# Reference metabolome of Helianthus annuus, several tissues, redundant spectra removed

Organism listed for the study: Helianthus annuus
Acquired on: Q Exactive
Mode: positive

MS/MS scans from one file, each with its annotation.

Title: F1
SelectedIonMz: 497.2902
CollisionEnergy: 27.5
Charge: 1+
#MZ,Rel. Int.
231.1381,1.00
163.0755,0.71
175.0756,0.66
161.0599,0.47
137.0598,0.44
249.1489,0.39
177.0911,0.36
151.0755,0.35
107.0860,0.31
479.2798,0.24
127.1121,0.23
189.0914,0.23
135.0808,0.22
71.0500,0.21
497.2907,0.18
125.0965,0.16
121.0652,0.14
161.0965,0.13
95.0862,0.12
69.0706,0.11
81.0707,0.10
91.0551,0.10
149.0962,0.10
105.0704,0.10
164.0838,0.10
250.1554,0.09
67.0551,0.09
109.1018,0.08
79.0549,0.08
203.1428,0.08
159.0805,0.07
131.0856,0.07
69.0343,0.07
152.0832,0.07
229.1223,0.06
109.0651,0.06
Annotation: Fragments: 231.1381 C15H19O2+, 175.0756 C11H11O2+, 163.0755 C10H11O2+, 161.0599 C10H9O2+. Composition C30H41O6+; not identified further.

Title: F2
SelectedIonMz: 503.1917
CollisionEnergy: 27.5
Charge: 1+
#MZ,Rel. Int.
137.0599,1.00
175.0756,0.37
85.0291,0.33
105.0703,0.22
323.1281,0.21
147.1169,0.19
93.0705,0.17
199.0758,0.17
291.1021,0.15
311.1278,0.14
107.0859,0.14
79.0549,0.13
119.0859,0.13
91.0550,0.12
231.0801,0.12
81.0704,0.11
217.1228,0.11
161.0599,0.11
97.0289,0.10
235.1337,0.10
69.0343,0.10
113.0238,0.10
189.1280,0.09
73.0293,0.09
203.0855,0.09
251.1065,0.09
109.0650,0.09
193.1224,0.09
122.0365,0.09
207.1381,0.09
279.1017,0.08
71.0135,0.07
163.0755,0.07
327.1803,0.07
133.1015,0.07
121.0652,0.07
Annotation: Assigned ions: 323.1281 C20H19O4+, 175.0756 C11H11O2+, 147.1169 C11H15+, 137.0599 C8H9O2+, 105.0703 C8H9+, 85.0291 C4H5O2+. Composition C26H31O10+; not identified further. Class: 2-arylbenzofuran flavonoids.

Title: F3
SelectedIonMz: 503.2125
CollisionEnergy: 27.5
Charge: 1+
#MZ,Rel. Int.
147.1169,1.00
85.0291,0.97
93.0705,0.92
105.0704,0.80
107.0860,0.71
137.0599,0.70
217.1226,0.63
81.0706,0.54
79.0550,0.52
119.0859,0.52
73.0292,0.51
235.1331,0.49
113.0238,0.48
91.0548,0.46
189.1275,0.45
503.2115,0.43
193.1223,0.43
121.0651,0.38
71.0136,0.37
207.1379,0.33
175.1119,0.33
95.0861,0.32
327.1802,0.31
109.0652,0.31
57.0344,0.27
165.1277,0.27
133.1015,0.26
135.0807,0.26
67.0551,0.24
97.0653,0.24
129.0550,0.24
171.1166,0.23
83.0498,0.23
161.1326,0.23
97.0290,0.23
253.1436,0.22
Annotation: Fragments: 147.1169 C11H15+, 85.0291 C4H5O2+. Composition C23H35O12+; not identified further.

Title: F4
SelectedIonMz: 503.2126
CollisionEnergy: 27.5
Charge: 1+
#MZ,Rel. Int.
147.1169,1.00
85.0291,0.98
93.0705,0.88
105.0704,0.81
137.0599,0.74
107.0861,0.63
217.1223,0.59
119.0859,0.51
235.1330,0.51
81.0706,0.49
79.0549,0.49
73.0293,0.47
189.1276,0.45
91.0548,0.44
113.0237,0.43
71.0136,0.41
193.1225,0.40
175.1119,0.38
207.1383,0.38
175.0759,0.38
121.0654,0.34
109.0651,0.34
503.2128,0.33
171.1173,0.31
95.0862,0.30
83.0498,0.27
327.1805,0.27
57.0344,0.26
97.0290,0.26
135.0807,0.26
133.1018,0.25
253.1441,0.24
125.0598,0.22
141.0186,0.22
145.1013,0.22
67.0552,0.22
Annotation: Main product ions: 147.1169 C11H15+, 85.0291 C4H5O2+. Composition C23H35O12+; not identified further.

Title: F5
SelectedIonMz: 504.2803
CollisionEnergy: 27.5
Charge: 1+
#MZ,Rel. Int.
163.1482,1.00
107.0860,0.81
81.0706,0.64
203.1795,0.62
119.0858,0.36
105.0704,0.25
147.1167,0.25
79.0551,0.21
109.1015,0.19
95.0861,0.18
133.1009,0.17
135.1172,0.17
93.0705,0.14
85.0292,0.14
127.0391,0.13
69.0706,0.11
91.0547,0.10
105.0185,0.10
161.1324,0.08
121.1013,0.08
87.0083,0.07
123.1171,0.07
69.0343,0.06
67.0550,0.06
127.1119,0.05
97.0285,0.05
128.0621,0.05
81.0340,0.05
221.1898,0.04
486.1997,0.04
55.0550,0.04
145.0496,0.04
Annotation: Fragment formulas: 163.1482 C12H19+, 107.0860 C8H11+. C24H42NO10+; most likely C24H38O10 as [M+NH4]+. No structure assigned.

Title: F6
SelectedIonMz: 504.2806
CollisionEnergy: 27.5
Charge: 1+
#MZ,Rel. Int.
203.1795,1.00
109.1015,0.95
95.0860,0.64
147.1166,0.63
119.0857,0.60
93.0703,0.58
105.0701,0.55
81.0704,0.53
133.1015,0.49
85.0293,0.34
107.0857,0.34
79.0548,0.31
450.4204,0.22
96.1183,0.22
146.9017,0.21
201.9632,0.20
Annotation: Assigned ions: 203.1795 C15H23+, 147.1166 C11H15+, 119.0857 C9H11+, 109.1015 C8H13+, 95.0860 C7H11+, 93.0703 C7H9+. Composition C24H42NO10+; not identified further. Class: Prenol lipids.

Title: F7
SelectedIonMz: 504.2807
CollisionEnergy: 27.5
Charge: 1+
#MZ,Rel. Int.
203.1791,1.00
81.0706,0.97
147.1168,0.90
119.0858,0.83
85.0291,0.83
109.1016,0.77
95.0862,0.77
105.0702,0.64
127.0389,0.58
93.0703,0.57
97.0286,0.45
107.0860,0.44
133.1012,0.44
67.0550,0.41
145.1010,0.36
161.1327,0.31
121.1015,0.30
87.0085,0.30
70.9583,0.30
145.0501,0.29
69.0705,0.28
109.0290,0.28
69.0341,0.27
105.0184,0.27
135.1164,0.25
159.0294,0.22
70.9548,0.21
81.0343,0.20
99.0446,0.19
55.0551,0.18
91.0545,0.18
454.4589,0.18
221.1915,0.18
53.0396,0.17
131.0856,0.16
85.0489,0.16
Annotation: Main product ions: 203.1791 C15H23+, 81.0706 C6H9+. C24H42NO10+; most likely C24H38O10 as [M+NH4]+. No structure assigned. Class: Prenol lipids.

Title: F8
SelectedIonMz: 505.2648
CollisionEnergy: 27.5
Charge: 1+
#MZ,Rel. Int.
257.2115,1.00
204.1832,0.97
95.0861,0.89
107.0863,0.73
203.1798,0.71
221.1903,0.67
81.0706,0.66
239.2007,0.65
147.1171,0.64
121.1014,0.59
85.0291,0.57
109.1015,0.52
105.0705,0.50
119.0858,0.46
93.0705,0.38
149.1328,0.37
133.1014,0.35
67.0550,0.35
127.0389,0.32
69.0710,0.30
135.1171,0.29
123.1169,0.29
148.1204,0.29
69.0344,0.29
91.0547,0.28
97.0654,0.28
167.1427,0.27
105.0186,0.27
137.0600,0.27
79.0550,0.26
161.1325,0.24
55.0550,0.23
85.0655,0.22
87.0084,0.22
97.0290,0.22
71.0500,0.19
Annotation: Peaks explained: 257.2115 C15H29O3+, 203.1798 C15H23+, 107.0863 C8H11+, 95.0861 C7H11+. Composition C24H41O11+; not identified further.
